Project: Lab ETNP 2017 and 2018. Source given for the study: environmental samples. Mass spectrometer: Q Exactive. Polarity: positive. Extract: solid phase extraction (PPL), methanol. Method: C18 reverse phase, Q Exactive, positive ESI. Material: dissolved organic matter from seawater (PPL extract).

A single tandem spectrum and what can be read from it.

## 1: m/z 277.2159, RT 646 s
277.215|100 "C18H29O2+ (precursor)"
249.221|49 "C17H29O+ (CO lost)"
165.127|26 "C11H17O+"
95.086|21 "C7H11+"
231.211|21 "C17H27+ (CH2O2 lost)"
109.101|20 "C8H13+"
107.086|18 "C8H11+"
179.143|17 "C12H19O+ (C6H10O lost)"
93.070|16 "C7H9+"
81.070|15 "C6H9+"
121.101|14 "C9H13+"
151.112|13 "C10H15O+"
193.159|12 "C13H21O+ (C5H8O lost)"
135.117|12 "C10H15+"
149.132|11 "C11H17+"
163.148|10 "C12H19+"
119.086|10 "C9H11+"
123.081|9 "C8H11O+"
123.117|9 "C9H15+"
133.101|9 "C10H13+"
177.164|9 "C13H21+"
147.117|9 "C11H15+"

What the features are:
1 (277.2159): The ion is C18H29O2+. Estimated probability 1.00.
